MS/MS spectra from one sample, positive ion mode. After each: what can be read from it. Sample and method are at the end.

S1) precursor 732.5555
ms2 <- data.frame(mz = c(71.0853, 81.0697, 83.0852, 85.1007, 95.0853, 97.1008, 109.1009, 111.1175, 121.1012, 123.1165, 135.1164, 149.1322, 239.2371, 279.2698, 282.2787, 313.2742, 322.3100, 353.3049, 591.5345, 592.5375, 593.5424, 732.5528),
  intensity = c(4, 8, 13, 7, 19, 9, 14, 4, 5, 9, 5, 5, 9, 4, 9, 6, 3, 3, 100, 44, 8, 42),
  label = c(NA, "C6H9+", "C6H11+", "C6H13+", "C7H11+", "C7H13+", "C8H13+", NA, "C9H13+", "C9H15+", "C10H15+", "C11H17+", "C16H31O+", NA, "C18H36NO+", "C19H37O3+", NA, NA, "C38H71O4+ (C2H8NO4P lost)", NA, NA, "C40H79NO8P+ precursor"))
Call: Lipid: PE 35:1 (C40H78NO8P, [M+H]+). Eluted at 18.2 min.

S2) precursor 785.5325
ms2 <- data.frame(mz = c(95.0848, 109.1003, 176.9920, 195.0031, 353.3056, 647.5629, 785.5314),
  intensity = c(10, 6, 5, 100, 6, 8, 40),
  label = c("C7H11+", "C8H13+", "C3H7NaO5P+", "C3H9NaO6P+", "C22H41O3+", NA, "C41H79NaO10P+ precursor"))
Call: Tentative composition C41H79NaO10P+. Eluted at 18.3 min.

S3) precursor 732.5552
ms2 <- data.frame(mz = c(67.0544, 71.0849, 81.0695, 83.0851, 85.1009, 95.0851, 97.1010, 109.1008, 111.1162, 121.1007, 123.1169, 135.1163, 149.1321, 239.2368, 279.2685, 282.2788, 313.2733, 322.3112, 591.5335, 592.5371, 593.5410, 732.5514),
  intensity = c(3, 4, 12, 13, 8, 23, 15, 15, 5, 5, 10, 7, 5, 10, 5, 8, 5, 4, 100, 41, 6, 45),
  label = c(NA, "C5H11+", "C6H9+", "C6H11+", "C6H13+", "C7H11+", "C7H13+", "C8H13+", "C8H15+", "C9H13+", "C9H15+", "C10H15+", "C11H17+", "C16H31O+", "C19H35O+", "C18H36NO+", "C19H37O3+", NA, "C38H71O4+ (C2H8NO4P lost)", NA, NA, "C40H79NO8P+ precursor"))
Call: Fragments are those of a phosphatidylethanolamine. Mass fits PE 35:1, C40H78NO8P, as [M+H]+. Eluted at 17.2 min.

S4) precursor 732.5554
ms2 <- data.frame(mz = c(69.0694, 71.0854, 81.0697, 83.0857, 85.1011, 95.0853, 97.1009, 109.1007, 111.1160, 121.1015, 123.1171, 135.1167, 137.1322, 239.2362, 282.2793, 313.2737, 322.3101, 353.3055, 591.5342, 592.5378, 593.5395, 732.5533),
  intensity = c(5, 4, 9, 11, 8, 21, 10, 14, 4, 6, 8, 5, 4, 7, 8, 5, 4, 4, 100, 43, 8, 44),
  label = c("C5H9+", NA, "C6H9+", "C6H11+", "C6H13+", "C7H11+", "C7H13+", "C8H13+", NA, "C9H13+", "C9H15+", "C10H15+", NA, "C16H31O+", "C18H36NO+", "C19H37O3+", "C21H40NO+", NA, "C38H71O4+ (C2H8NO4P lost)", NA, NA, "C40H79NO8P+ precursor"))
Call: [M+H]+ of PE 35:1, C40H78NO8P (rule-based lipid annotation). Eluted at 17.7 min.

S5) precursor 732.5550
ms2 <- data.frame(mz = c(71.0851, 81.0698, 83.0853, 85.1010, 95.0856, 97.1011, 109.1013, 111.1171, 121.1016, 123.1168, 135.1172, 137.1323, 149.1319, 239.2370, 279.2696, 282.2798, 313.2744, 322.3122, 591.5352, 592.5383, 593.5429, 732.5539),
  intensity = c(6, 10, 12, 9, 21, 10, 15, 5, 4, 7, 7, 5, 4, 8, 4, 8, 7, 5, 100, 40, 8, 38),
  label = c("C5H11+", "C6H9+", "C6H11+", "C6H13+", "C7H11+", "C7H13+", "C8H13+", "C8H15+", NA, "C9H15+", "C10H15+", "C10H17+", NA, "C16H31O+", NA, "C18H36NO+", NA, NA, "C38H71O4+ (C2H8NO4P lost)", NA, NA, "C40H79NO8P+ precursor"))
Call: PE 35:1, C40H78NO8P, [M+H]+; phosphatidylethanolamine by its class-specific fragments. Eluted at 18.0 min.

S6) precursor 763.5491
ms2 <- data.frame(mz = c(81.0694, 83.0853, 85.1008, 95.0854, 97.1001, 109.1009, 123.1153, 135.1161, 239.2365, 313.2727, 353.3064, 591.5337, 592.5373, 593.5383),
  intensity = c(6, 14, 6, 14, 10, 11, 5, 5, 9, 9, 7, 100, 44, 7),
  label = c("C6H9+", "C6H11+", "C6H13+", "C7H11+", "C7H13+", "C8H13+", NA, "C10H15+", "C16H31O+", "C19H37O3+", NA, "C38H71O4+ (C3H9O6P lost)", NA, NA))
Call: Ion C41H80O10P+, likely [M+H]+ of C41H79O10P; structure open. Class: Glycerophospholipids. Estimated probability 0.99. Eluted at 17.9 min.

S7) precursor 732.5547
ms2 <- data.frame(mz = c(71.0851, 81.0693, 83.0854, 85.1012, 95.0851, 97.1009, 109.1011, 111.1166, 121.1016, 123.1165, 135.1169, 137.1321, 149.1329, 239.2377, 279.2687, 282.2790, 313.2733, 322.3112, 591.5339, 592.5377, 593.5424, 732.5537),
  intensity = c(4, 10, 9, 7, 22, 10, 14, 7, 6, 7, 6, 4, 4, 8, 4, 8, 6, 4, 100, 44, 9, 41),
  label = c("C5H11+", "C6H9+", "C6H11+", "C6H13+", "C7H11+", "C7H13+", "C8H13+", "C8H15+", "C9H13+", "C9H15+", "C10H15+", NA, NA, NA, NA, "C18H36NO+", "C19H37O3+", NA, "C38H71O4+ (C2H8NO4P lost)", NA, NA, "C40H79NO8P+ precursor"))
Call: Level 3: PE 35:1 | C40H78NO8P | [M+H]+. Only the total of carbons and double bonds is known. Eluted at 18.0 min.

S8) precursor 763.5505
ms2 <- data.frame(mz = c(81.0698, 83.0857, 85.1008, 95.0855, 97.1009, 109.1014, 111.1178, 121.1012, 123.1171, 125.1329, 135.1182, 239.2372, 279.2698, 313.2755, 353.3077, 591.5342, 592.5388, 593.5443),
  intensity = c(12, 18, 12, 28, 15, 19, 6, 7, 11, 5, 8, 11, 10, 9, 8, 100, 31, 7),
  label = c("C6H9+", "C6H11+", "C6H13+", "C7H11+", "C7H13+", "C8H13+", NA, "C9H13+", "C9H15+", "C9H17+", NA, "C16H31O+", NA, NA, NA, "C38H71O4+ (C3H9O6P lost)", NA, NA))
Call: Ion C41H80O10P+, likely [M+H]+ of C41H79O10P; structure open. Class: Glycerophospholipids. Estimated probability 0.99. Eluted at 17.3 min.

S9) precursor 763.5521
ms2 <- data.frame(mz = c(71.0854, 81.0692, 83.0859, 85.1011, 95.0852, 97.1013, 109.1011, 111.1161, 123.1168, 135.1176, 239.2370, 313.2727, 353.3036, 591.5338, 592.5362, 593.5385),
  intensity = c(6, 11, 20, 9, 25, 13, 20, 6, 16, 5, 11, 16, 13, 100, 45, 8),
  label = c("C5H11+", "C6H9+", "C6H11+", "C6H13+", "C7H11+", "C7H13+", "C8H13+", "C8H15+", "C9H15+", "C10H15+", "C16H31O+", "C19H37O3+", "C22H41O3+", "C38H71O4+ (C3H9O6P lost)", NA, NA))
Call: Ion C41H80O10P+, likely [M+H]+ of C41H79O10P; structure open. Class: Glycerophospholipids. Estimated probability 0.99. Eluted at 17.6 min.

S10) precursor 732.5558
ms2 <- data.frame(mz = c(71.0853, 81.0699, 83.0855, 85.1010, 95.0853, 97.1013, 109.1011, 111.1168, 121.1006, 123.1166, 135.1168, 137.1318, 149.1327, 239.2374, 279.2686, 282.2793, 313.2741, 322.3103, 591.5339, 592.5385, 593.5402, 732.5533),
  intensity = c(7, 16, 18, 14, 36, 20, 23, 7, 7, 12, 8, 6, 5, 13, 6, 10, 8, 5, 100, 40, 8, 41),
  label = c("C5H11+", "C6H9+", "C6H11+", "C6H13+", "C7H11+", "C7H13+", "C8H13+", "C8H15+", "C9H13+", "C9H15+", "C10H15+", "C10H17+", "C11H17+", "C16H31O+", "C19H35O+", "C18H36NO+", "C19H37O3+", "C21H40NO+", "C38H71O4+ (C2H8NO4P lost)", NA, NA, "C40H79NO8P+ precursor"))
Call: [M+H]+ of PE 35:1, C40H78NO8P (rule-based lipid annotation). Sum composition; the individual chains are not resolved. Eluted at 17.5 min.

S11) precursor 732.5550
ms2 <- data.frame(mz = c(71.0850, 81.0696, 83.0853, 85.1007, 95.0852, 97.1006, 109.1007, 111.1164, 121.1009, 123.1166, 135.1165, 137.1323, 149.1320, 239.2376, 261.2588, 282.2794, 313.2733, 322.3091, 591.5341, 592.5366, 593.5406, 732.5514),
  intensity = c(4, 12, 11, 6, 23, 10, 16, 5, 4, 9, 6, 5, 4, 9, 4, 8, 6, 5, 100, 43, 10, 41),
  label = c(NA, "C6H9+", "C6H11+", "C6H13+", "C7H11+", "C7H13+", "C8H13+", "C8H15+", "C9H13+", "C9H15+", "C10H15+", "C10H17+", NA, "C16H31O+", NA, "C18H36NO+", "C19H37O3+", "C21H40NO+", "C38H71O4+ (C2H8NO4P lost)", NA, NA, "C40H79NO8P+ precursor"))
Call: phosphatidylethanolamine; PE 35:1; C40H78NO8P; [M+H]+. Eluted at 17.5 min.

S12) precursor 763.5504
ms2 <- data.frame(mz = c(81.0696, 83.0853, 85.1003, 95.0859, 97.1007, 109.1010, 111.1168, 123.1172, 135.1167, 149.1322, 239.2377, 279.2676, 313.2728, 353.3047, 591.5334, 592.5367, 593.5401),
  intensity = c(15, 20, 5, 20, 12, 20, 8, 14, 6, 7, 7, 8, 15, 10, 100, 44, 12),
  label = c("C6H9+", "C6H11+", "C6H13+", "C7H11+", "C7H13+", "C8H13+", "C8H15+", "C9H15+", "C10H15+", "C11H17+", NA, "C19H35O+", "C19H37O3+", "C22H41O3+", "C38H71O4+ (C3H9O6P lost)", NA, NA))
Call: Ion C41H80O10P+, likely [M+H]+ of C41H79O10P; structure open. Class: Glycerophospholipids. Estimated probability 0.99. Eluted at 17.6 min.

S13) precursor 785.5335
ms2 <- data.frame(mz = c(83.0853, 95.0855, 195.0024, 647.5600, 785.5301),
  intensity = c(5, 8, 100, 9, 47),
  label = c("C6H11+", "C7H11+", "C3H9NaO6P+", NA, "C41H79NaO10P+ precursor"))
Call: Tentative composition C41H79NaO10P+. Eluted at 18.3 min.

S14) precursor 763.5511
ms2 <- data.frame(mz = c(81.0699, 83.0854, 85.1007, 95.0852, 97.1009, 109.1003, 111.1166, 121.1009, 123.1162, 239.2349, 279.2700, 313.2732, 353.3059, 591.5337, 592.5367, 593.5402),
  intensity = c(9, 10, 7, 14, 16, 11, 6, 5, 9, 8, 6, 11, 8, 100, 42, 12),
  label = c("C6H9+", "C6H11+", "C6H13+", "C7H11+", "C7H13+", "C8H13+", "C8H15+", "C9H13+", "C9H15+", NA, NA, "C19H37O3+", NA, "C38H71O4+ (C3H9O6P lost)", NA, NA))
Call: Ion C41H80O10P+, likely [M+H]+ of C41H79O10P; structure open. Class: Glycerophospholipids. Estimated probability 0.99. Eluted at 17.6 min.

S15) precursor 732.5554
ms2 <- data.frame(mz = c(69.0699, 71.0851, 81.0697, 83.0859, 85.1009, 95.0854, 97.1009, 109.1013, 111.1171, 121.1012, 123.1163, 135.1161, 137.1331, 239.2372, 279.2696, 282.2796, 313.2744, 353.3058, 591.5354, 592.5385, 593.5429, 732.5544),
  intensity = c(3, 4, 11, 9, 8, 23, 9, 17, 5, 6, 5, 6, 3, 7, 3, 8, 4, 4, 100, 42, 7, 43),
  label = c(NA, NA, "C6H9+", "C6H11+", "C6H13+", "C7H11+", "C7H13+", "C8H13+", "C8H15+", "C9H13+", "C9H15+", "C10H15+", NA, "C16H31O+", NA, "C18H36NO+", NA, NA, "C38H71O4+ (C2H8NO4P lost)", NA, NA, "C40H79NO8P+ precursor"))
Call: PE 35:1, C40H78NO8P, [M+H]+; phosphatidylethanolamine by its class-specific fragments. Eluted at 18.2 min.

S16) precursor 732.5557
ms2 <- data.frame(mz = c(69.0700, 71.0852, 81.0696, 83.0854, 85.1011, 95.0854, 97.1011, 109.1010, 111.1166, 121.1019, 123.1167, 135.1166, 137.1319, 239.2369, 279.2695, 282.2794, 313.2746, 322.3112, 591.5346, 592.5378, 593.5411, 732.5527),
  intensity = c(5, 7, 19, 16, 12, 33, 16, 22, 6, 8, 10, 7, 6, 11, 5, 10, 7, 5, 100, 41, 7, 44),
  label = c("C5H9+", "C5H11+", "C6H9+", "C6H11+", "C6H13+", "C7H11+", "C7H13+", "C8H13+", "C8H15+", "C9H13+", "C9H15+", "C10H15+", "C10H17+", "C16H31O+", NA, "C18H36NO+", NA, NA, "C38H71O4+ (C2H8NO4P lost)", NA, NA, "C40H79NO8P+ precursor"))
Call: Lipid: PE 35:1 (C40H78NO8P, [M+H]+). Eluted at 17.3 min.

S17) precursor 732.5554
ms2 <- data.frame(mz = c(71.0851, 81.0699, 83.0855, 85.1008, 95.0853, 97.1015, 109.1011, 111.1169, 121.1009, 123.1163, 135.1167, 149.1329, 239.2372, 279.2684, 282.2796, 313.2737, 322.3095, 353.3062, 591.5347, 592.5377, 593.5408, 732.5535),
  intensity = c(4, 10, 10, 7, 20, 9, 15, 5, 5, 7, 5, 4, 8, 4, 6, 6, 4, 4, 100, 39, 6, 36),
  label = c("C5H11+", "C6H9+", "C6H11+", "C6H13+", "C7H11+", "C7H13+", "C8H13+", "C8H15+", "C9H13+", "C9H15+", "C10H15+", "C11H17+", "C16H31O+", "C19H35O+", "C18H36NO+", "C19H37O3+", NA, NA, "C38H71O4+ (C2H8NO4P lost)", NA, NA, "C40H79NO8P+ precursor"))
Call: Fragments are those of a phosphatidylethanolamine. Mass fits PE 35:1, C40H78NO8P, as [M+H]+. Eluted at 17.5 min.

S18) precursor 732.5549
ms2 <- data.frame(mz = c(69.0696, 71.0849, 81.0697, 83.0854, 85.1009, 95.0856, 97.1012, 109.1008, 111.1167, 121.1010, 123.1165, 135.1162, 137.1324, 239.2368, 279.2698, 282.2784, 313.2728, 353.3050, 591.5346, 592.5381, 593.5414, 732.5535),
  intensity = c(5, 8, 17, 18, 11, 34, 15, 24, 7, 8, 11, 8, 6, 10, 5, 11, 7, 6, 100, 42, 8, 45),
  label = c("C5H9+", "C5H11+", "C6H9+", "C6H11+", "C6H13+", "C7H11+", "C7H13+", "C8H13+", "C8H15+", "C9H13+", "C9H15+", "C10H15+", "C10H17+", "C16H31O+", NA, "C18H36NO+", "C19H37O3+", "C22H41O3+", "C38H71O4+ (C2H8NO4P lost)", NA, NA, "C40H79NO8P+ precursor"))
Call: Lipid: PE 35:1 (C40H78NO8P, [M+H]+). Eluted at 17.8 min.

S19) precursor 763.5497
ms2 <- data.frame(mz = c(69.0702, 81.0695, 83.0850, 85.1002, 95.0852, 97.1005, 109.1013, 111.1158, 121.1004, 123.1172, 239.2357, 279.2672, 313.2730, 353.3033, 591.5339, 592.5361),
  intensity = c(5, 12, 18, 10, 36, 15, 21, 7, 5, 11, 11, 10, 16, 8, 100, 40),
  label = c("C5H9+", "C6H9+", "C6H11+", "C6H13+", "C7H11+", "C7H13+", "C8H13+", "C8H15+", "C9H13+", "C9H15+", "C16H31O+", "C19H35O+", "C19H37O3+", NA, "C38H71O4+ (C3H9O6P lost)", NA))
Call: Ion C41H80O10P+, likely [M+H]+ of C41H79O10P; structure open. Class: Glycerophospholipids. Estimated probability 0.97. Eluted at 17.8 min.

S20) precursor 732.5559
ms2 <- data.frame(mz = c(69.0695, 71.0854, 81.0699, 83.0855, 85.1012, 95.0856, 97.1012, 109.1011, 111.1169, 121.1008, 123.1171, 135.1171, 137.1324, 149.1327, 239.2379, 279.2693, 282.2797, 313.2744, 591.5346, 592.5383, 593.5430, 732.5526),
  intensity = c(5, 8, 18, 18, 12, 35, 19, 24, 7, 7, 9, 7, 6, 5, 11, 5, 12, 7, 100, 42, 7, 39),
  label = c("C5H9+", "C5H11+", "C6H9+", "C6H11+", "C6H13+", "C7H11+", "C7H13+", "C8H13+", "C8H15+", "C9H13+", "C9H15+", "C10H15+", "C10H17+", "C11H17+", NA, NA, "C18H36NO+", NA, "C38H71O4+ (C2H8NO4P lost)", NA, NA, "C40H79NO8P+ precursor"))
Call: PE 35:1, C40H78NO8P, [M+H]+; phosphatidylethanolamine by its class-specific fragments. Eluted at 17.2 min.

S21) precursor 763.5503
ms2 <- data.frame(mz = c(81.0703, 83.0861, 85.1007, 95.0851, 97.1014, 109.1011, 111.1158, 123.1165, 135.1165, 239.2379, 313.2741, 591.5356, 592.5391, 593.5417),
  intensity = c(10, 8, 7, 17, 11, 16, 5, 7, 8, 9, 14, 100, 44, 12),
  label = c("C6H9+", "C6H11+", "C6H13+", "C7H11+", "C7H13+", "C8H13+", "C8H15+", "C9H15+", "C10H15+", NA, "C19H37O3+", "C38H71O4+ (C3H9O6P lost)", NA, NA))
Call: Ion C41H80O10P+, likely [M+H]+ of C41H79O10P; structure open. Class: Glycerophospholipids. Estimated probability 0.99. Eluted at 17.9 min.

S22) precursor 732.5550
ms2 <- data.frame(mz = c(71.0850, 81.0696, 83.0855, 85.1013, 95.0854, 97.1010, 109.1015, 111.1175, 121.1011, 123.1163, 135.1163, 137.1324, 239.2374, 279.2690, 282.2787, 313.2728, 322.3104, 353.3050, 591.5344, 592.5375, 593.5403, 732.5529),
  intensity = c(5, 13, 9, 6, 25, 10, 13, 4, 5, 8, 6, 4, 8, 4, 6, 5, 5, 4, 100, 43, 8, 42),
  label = c("C5H11+", "C6H9+", "C6H11+", "C6H13+", "C7H11+", "C7H13+", "C8H13+", "C8H15+", "C9H13+", "C9H15+", "C10H15+", "C10H17+", "C16H31O+", NA, "C18H36NO+", "C19H37O3+", "C21H40NO+", NA, "C38H71O4+ (C2H8NO4P lost)", NA, NA, "C40H79NO8P+ precursor"))
Call: Level 3: PE 35:1 | C40H78NO8P | [M+H]+. Eluted at 18.3 min.

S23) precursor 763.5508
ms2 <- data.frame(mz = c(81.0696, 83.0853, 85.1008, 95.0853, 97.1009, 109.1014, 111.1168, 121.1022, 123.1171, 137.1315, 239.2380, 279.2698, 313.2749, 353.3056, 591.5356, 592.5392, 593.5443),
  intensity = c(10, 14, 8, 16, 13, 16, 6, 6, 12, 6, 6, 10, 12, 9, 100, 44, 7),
  label = c("C6H9+", "C6H11+", "C6H13+", "C7H11+", "C7H13+", "C8H13+", "C8H15+", NA, "C9H15+", "C10H17+", NA, NA, NA, "C22H41O3+", "C38H71O4+ (C3H9O6P lost)", NA, NA))
Call: Ion C41H80O10P+, likely [M+H]+ of C41H79O10P; structure open. Class: Glycerophospholipids. Estimated probability 0.99. Eluted at 17.4 min.

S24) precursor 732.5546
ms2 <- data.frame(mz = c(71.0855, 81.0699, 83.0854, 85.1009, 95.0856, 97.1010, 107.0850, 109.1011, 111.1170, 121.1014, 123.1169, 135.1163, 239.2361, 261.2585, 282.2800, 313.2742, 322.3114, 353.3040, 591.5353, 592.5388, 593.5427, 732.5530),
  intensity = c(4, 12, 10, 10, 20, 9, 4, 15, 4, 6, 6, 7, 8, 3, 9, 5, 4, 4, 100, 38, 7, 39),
  label = c("C5H11+", "C6H9+", "C6H11+", "C6H13+", "C7H11+", "C7H13+", NA, "C8H13+", NA, "C9H13+", "C9H15+", "C10H15+", "C16H31O+", NA, NA, "C19H37O3+", NA, NA, "C38H71O4+ (C2H8NO4P lost)", NA, NA, "C40H79NO8P+ precursor"))
Call: Level 3: PE 35:1 | C40H78NO8P | [M+H]+. Eluted at 18.0 min.

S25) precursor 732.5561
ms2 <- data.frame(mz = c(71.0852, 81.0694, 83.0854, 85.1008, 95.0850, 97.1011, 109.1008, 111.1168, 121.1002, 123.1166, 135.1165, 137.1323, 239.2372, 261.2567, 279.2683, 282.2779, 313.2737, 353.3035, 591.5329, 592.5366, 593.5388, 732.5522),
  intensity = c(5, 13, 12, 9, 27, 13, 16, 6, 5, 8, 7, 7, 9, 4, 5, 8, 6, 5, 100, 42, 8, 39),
  label = c("C5H11+", "C6H9+", "C6H11+", "C6H13+", "C7H11+", "C7H13+", "C8H13+", "C8H15+", "C9H13+", "C9H15+", "C10H15+", "C10H17+", "C16H31O+", NA, "C19H35O+", "C18H36NO+", "C19H37O3+", "C22H41O3+", "C38H71O4+ (C2H8NO4P lost)", NA, NA, "C40H79NO8P+ precursor"))
Call: [M+H]+ of PE 35:1, C40H78NO8P (rule-based lipid annotation). Sum composition; the individual chains are not resolved. Eluted at 17.7 min.

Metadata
Acquired on: impact
Run type: blank
Data set: Burkholderia trimethoprim LB
Keywords: Burkholderia, Trimethoprim
